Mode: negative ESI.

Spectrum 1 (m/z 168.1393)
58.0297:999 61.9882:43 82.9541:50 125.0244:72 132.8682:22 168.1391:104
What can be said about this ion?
C10H18NO-; most likely C10H19NO as [M-H]-. No structure assigned. CE 27.5.
Fragment ions: 58.0297 = C2H4NO- | 168.1391 = precursor

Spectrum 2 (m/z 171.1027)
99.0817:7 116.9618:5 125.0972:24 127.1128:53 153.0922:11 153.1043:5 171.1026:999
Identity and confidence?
Composition C9H15O3-; not identified further. CE 27.5.
Fragment ions: 99.0817 = C6H11O- loss of C3H4O2 | 125.0972 = C8H13O- loss of CH2O2 | 127.1128 = C8H15O- loss of CO2 | 153.0922 = C9H13O2- loss of H2O | 171.1026 = precursor

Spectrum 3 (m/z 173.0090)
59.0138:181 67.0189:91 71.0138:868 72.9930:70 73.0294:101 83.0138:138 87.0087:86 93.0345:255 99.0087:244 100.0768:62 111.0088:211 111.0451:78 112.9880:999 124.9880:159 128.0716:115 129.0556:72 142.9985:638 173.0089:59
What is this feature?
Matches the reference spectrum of Dehydroascorbic acid. Formula C6H6O6, ion [M-H]-, structure O=C1OC(C(O)CO)C(=O)C1=O. Compound class: Organoheterocyclic compounds / Lactones. CE 27.5.
Fragment ions: 59.0138 = C2H3O2- acetate or sugar cross-ring ion | 67.0189 = C4H3O- | 71.0138 = C3H3O2- | 72.9930 = C2HO3- | 73.0294 = C3H5O2- loss of C3O4 | 83.0138 = C4H3O2- loss of C2H2O4 | 87.0087 = C3H3O3- loss of C3H2O3 | 99.0087 = C4H3O3- loss of C2H2O3 | 111.0088 = C5H3O3- loss of CH2O3 | 112.9880 = C4HO4- (piece *C1OC(=O)C(=O)C1=O) | 142.9985 = C5H3O5- loss of CH2O | 173.0089 = precursor

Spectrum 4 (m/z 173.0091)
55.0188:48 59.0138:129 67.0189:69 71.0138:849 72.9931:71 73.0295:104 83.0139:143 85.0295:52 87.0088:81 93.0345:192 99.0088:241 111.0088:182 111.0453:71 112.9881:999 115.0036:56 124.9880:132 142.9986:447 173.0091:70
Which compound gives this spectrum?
Putatively Dehydroascorbic acid (C6H6O6, [M-H]-): O=C1OC(C(O)CO)C(=O)C1=O. Compound class: Lactones. CE 27.5.
Fragment ions: 55.0188 = C3H3O- | 59.0138 = C2H3O2- acetate or sugar cross-ring ion | 67.0189 = C4H3O- | 71.0138 = C3H3O2- | 72.9931 = C2HO3- | 73.0295 = C3H5O2- loss of C3O4 | 83.0139 = C4H3O2- loss of C2H2O4 | 85.0295 = C4H5O2- loss of C2O4 | 87.0088 = C3H3O3- loss of C3H2O3 | 99.0088 = C4H3O3- loss of C2H2O3 | 111.0088 = C5H3O3- loss of CH2O3 | 112.9881 = C4HO4- (piece *C1OC(=O)C(=O)C1=O) | 115.0036 = C4H3O4- loss of C2H2O2 | 142.9986 = C5H3O5- loss of CH2O | 173.0091 = precursor

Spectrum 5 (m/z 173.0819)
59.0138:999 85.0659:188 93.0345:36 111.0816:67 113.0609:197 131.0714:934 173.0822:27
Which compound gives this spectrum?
Composition C8H13O4-; not identified further. CE 27.5.
Fragment ions: 59.0138 = C2H3O2- | 85.0659 = C5H9O- loss of C3H4O3 | 111.0816 = C7H11O- loss of CH2O3 | 113.0609 = C6H9O2- loss of C2H4O2 | 131.0714 = C6H11O3- loss of C2H2O | 173.0822 = precursor

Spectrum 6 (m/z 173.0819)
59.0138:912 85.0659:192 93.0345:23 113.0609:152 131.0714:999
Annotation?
Composition C8H13O4-; not identified further. CE 27.5.
Fragment ions: 59.0138 = C2H3O2- | 85.0659 = C5H9O- loss of C3H4O3 | 113.0609 = C6H9O2- loss of C2H4O2 | 131.0714 = C6H11O3- loss of C2H2O

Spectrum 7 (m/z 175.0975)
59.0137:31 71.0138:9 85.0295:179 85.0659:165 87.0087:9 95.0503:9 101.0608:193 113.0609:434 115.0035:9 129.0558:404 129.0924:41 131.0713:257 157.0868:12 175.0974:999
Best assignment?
Composition C8H15O4-; not identified further. CE 27.5.
Fragment ions: 59.0137 = C2H3O2- | 85.0295 = C4H5O2- loss of C4H10O2 | 85.0659 = C5H9O- loss of C3H6O3 | 101.0608 = C5H9O2- loss of C3H6O2 | 113.0609 = C6H9O2- loss of C2H6O2 | 129.0558 = C6H9O3- loss of C2H6O | 129.0924 = C7H13O2- loss of CH2O2 | 131.0713 = C6H11O3- loss of C2H4O | 175.0974 = precursor

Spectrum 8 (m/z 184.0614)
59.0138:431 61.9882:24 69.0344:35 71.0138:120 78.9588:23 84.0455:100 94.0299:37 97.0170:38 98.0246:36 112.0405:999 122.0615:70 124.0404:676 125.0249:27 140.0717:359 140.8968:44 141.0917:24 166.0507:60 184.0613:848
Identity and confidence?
Composition C8H10NO4-; not identified further. CE 27.5.
Fragment ions: 59.0138 = C2H3O2- | 71.0138 = C3H3O2- | 84.0455 = C4H6NO- | 112.0405 = C5H6NO2- loss of C3H4O2 | 122.0615 = C7H8NO- loss of CH2O3 | 124.0404 = C6H6NO2- loss of C2H4O2 | 140.0717 = C7H10NO2- loss of CO2 | 166.0507 = C8H8NO3- loss of H2O | 184.0613 = precursor

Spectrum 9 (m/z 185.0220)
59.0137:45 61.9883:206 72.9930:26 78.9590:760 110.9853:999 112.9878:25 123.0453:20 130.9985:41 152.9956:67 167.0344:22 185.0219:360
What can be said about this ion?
Composition C4H10O6P-; not identified further. Class: Organic phosphoric acids and derivatives. CE 27.5.
Fragment ions: 59.0137 = C2H3O2- | 78.9590 = O3P- | 110.9853 = CH4O4P- loss of C3H6O2 | 152.9956 = C3H6O5P- loss of CH4O | 185.0219 = precursor

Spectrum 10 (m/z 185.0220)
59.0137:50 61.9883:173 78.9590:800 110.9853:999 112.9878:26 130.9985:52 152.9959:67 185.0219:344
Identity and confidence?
Composition C4H10O6P-; not identified further. Class: Organic phosphoric acids and derivatives. CE 27.5.
Fragment ions: 59.0137 = C2H3O2- | 78.9590 = O3P- | 110.9853 = CH4O4P- loss of C3H6O2 | 152.9959 = C3H6O5P- loss of CH4O | 185.0219 = precursor

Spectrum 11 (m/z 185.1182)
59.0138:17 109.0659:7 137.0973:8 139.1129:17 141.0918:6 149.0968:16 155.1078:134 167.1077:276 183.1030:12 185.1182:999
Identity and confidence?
Composition C10H17O3-; not identified further. CE 27.5.
Fragment ions: 59.0138 = C2H3O2- | 139.1129 = C9H15O- loss of CH2O2 | 149.0968 = C10H13O- loss of 2 H2O | 155.1078 = C9H15O2- loss of CH2O | 167.1077 = C10H15O2- loss of H2O | 185.1182 = precursor

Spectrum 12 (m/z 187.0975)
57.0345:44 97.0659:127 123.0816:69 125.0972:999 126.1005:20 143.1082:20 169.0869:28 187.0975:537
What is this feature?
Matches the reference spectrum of Azelaic acid. Formula C9H16O4, ion [M-H]-, structure O=C(O)CCCCCCCC(=O)O. Shorthand FA 9:1;O2. Compound class: Fatty Acyls. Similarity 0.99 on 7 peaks. CE 27.5.
Fragment ions: 57.0345 = C3H5O- | 97.0659 = C6H9O- loss of C3H6O3 | 123.0816 = C8H11O- loss of CH2O2 + H2O | 125.0972 = C8H13O- loss of CH2O3 | 143.1082 = C8H15O2- loss of CO2 | 169.0869 = C9H13O3- loss of H2O | 187.0975 = precursor

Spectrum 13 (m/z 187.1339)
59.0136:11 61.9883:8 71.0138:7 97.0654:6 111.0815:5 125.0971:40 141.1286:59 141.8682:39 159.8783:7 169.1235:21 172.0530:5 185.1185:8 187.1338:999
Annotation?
Composition C10H19O3-; not identified further. CE 27.5.
Fragment ions: 59.0136 = C2H3O2- | 71.0138 = C3H3O2- | 97.0654 = C6H9O- loss of C4H10O2 | 111.0815 = C7H11O- loss of C3H8O2 | 125.0971 = C8H13O- loss of C2H6O2 | 141.1286 = C9H17O- loss of CH2O2 | 169.1235 = C10H17O2- loss of H2O | 187.1338 = precursor

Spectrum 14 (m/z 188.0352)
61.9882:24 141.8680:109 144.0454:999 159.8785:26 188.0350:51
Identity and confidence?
C10H6NO3-; most likely C10H7NO3 as [M-H]-. No structure assigned. CE 27.5.
Fragment ions: 144.0454 = C9H6NO- loss of CO2 | 188.0350 = precursor
Ranked candidates for C10H7NO3 [M-H]-: Kynurenic acid, O=C(O)c1cc(=O)c2ccccc2[nH]1 36% | 4-oxo-1H-quinoline-3-carboxylic acid, O=C(O)c1cnc2ccccc2c1O 4% | other 60%

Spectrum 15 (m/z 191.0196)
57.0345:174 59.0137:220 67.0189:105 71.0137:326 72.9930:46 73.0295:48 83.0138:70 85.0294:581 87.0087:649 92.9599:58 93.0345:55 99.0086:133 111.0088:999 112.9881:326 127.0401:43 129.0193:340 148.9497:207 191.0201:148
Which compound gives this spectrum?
C6H7O7-; most likely C6H8O7 as [M-H]-. No structure assigned. CE 27.5.
Fragment ions: 57.0345 = C3H5O- | 59.0137 = C2H3O2- | 67.0189 = C4H3O- | 71.0137 = C3H3O2- | 72.9930 = C2HO3- | 73.0295 = C3H5O2- | 83.0138 = C4H3O2- | 85.0294 = C4H5O2- | 87.0087 = C3H3O3- | 99.0086 = C4H3O3- loss of C2H4O4 | 111.0088 = C5H3O3- loss of CH4O4 | 112.9881 = C4HO4- loss of C2H6O3 | 129.0193 = C5H5O4- loss of CH2O3 | 191.0201 = precursor
Ranked candidates for C6H8O7 [M-H]-: Citric acid, O=C(O)CC(O)(CC(=O)O)C(=O)O 21% | galactaro-1,5-lactone, O=C1OC(C(=O)O)C(O)C(O)C1O 21% | Glucaro-1,4-lactone, O=C1OC(C(O)C(=O)O)C(O)C1O 18% | 2,3,4,5-tetrahydroxy-6-oxohex-2-enoic acid, O=CC(O)C(O)C(O)=C(O)C(=O)O 7% | other 33%

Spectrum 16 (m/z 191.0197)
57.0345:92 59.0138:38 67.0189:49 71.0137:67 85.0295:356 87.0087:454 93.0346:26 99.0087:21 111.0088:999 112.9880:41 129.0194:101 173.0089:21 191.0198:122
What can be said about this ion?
Citric acid, C6H8O7, [M-H]-, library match (level 2). SMILES O=C(O)CC(O)(CC(=O)O)C(=O)O. (Organic acids and derivatives / Carboxylic acids and derivatives). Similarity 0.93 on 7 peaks. CE 27.5.
Fragment ions: 57.0345 = C3H5O- | 59.0138 = C2H3O2- acetate or sugar cross-ring ion | 67.0189 = C4H3O- | 85.0295 = C4H5O2- | 87.0087 = C3H3O3- | 111.0088 = C5H3O3- loss of CH4O4 | 129.0194 = C5H5O4- loss of CH2O3 | 191.0198 = precursor

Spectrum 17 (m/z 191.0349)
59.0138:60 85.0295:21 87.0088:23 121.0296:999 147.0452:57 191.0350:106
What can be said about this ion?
C10H7O4-; most likely C10H8O4 as [M-H]-. No structure assigned. CE 27.5.
Fragment ions: 59.0138 = C2H3O2- | 121.0296 = C7H5O2- loss of C3H2O2 | 147.0452 = C9H7O2- loss of CO2 | 191.0350 = precursor

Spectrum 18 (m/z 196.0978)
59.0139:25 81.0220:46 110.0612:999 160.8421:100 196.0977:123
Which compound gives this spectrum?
C10H14NO3-; most likely C10H15NO3 as [M-H]-. No structure assigned. CE 27.5.
Fragment ions: 110.0612 = C6H8NO- loss of C4H6O2 | 196.0977 = precursor

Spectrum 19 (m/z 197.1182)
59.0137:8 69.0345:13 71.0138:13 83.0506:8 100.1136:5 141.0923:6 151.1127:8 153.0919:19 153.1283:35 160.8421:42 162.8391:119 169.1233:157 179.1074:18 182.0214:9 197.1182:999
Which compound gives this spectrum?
Composition C11H17O3-; not identified further. CE 27.5.
Fragment ions: 59.0137 = C2H3O2- | 69.0345 = C4H5O- | 71.0138 = C3H3O2- | 83.0506 = C5H7O- | 151.1127 = C10H15O- loss of CH2O2 | 153.0919 = C9H13O2- loss of C2H4O | 153.1283 = C10H17O- loss of CO2 | 169.1233 = C10H17O2- loss of CO | 179.1074 = C11H15O2- loss of H2O | 197.1182 = precursor

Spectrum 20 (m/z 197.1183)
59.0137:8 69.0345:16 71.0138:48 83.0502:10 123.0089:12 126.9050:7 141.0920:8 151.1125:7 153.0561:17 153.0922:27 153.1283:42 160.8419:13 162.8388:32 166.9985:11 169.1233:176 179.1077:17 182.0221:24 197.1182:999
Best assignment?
Composition C11H17O3-; not identified further. CE 27.5.
Fragment ions: 59.0137 = C2H3O2- | 69.0345 = C4H5O- | 71.0138 = C3H3O2- | 83.0502 = C5H7O- | 141.0920 = C8H13O2- loss of C3H4O | 153.0561 = C8H9O3- loss of C3H8 | 153.0922 = C9H13O2- loss of C2H4O | 153.1283 = C10H17O- loss of CO2 | 169.1233 = C10H17O2- loss of CO | 179.1077 = C11H15O2- loss of H2O | 197.1182 = precursor

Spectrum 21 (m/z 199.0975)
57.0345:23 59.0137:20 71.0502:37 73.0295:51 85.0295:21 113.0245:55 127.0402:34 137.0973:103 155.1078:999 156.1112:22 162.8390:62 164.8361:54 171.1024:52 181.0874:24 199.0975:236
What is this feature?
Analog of 1,2-Cyclohexanedicarboxylic acid (O=C(O)C1CCCCC1C(=O)O); mass difference +28.0313, +C2H4. So [M-H]- of C10H16O4. The link is tentative. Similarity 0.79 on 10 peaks. CE 27.5.
Fragment ions: 59.0137 = C2H3O2- | 71.0502 = C4H7O- | 73.0295 = C3H5O2- | 137.0973 = C9H13O- loss of CH2O3 | 155.1078 = C9H15O2- loss of CO2 | 171.1024 = C9H15O3- loss of CO | 181.0874 = C10H13O3- loss of H2O | 199.0975 = precursor

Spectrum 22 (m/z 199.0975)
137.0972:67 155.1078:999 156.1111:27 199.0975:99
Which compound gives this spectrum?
Composition C10H15O4-; not identified further. CE 27.5.
Fragment ions: 137.0972 = C9H13O- loss of CH2O3 | 155.1078 = C9H15O2- loss of CO2 | 199.0975 = precursor

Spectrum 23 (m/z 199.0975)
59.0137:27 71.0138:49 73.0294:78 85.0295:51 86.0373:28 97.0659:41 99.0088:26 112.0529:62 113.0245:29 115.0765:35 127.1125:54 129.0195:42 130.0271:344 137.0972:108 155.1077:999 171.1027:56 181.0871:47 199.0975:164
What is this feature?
Composition C10H15O4-; not identified further. CE 27.5.
Fragment ions: 71.0138 = C3H3O2- | 73.0294 = C3H5O2- | 85.0295 = C4H5O2- | 97.0659 = C6H9O- | 127.1125 = C8H15O- loss of C2O3 | 129.0195 = C5H5O4- loss of C5H10 | 137.0972 = C9H13O- loss of CH2O3 | 155.1077 = C9H15O2- loss of CO2 | 171.1027 = C9H15O3- loss of CO | 181.0871 = C10H13O3- loss of H2O | 199.0975 = precursor

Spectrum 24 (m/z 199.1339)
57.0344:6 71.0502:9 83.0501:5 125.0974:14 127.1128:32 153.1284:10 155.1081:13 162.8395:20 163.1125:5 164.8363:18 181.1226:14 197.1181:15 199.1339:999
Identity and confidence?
Composition C11H19O3-; not identified further. CE 27.5.
Fragment ions: 57.0344 = C3H5O- | 71.0502 = C4H7O- | 83.0501 = C5H7O- | 125.0974 = C8H13O- loss of C3H6O2 | 127.1128 = C8H15O- loss of C3H4O2 | 153.1284 = C10H17O- loss of CH2O2 | 155.1081 = C9H15O2- loss of C2H4O | 163.1125 = C11H15O- loss of 2 H2O | 199.1339 = precursor

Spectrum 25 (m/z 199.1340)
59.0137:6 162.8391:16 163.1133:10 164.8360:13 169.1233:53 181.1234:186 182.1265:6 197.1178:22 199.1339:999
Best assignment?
Composition C11H19O3-; not identified further. CE 27.5.
Fragment ions: 163.1133 = C11H15O- loss of 2 H2O | 169.1233 = C10H17O2- loss of CH2O | 181.1234 = C11H17O2- loss of H2O | 199.1339 = precursor

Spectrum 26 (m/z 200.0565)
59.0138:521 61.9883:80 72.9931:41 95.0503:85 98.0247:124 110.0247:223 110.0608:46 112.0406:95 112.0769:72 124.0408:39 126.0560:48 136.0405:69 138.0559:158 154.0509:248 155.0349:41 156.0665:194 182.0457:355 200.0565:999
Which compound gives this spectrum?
Composition C8H10NO5-; not identified further. CE 27.5.
Fragment ions: 59.0138 = C2H3O2- | 72.9931 = C2HO3- | 95.0503 = C6H7O- | 98.0247 = C4H4NO2- | 110.0247 = C5H4NO2- loss of C3H6O3 | 110.0608 = C6H8NO- loss of C2H2O4 | 112.0406 = C5H6NO2- loss of C3H4O3 | 112.0769 = C6H10NO- loss of C2O4 | 124.0408 = C6H6NO2- loss of C2H4O3 | 126.0560 = C6H8NO2- loss of C2H2O3 | 136.0405 = C7H6NO2- loss of CH2O2 + H2O | 138.0559 = C7H8NO2- loss of CH2O3 | 154.0509 = C7H8NO3- loss of CH2O2 | 155.0349 = C7H7O4- loss of CH3NO | 156.0665 = C7H10NO3- loss of CO2 | 182.0457 = C8H8NO4- loss of H2O | 200.0565 = precursor

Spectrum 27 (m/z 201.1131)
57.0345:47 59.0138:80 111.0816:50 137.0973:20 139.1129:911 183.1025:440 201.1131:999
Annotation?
Level 2: Sebacic acid | C10H18O4 | [M-H]- | O=C(O)CCCCCCCCC(=O)O. Class: Lipids and lipid-like molecules > Fatty Acyls. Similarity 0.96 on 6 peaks. CE 27.5.
Fragment ions: 57.0345 = C3H5O- | 111.0816 = C7H11O- loss of C3H6O3 | 137.0973 = C9H13O- loss of CH2O2 + H2O | 139.1129 = C9H15O- loss of CH2O3 | 183.1025 = C10H15O3- loss of H2O | 201.1131 = precursor

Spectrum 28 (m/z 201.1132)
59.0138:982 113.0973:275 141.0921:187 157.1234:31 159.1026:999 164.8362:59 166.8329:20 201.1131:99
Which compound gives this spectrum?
Composition C10H17O4-; not identified further. CE 27.5.
Fragment ions: 59.0138 = C2H3O2- | 113.0973 = C7H13O- loss of C3H4O3 | 141.0921 = C8H13O2- loss of C2H4O2 | 159.1026 = C8H15O3- loss of C2H2O | 201.1131 = precursor

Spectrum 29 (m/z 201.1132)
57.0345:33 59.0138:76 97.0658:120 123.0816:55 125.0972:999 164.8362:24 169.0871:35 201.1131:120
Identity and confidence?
Composition C10H17O4-; not identified further. CE 27.5.
Fragment ions: 59.0138 = C2H3O2- | 97.0658 = C6H9O- | 123.0816 = C8H11O- loss of C2H6O3 | 125.0972 = C8H13O- loss of C2H4O3 | 201.1131 = precursor

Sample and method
Species named by the depositors: Boehmeria nivea
Acquired on: Q Exactive
Title: Reference metabolome of Boehmeria nivea, several tissues, redundant spectra removed
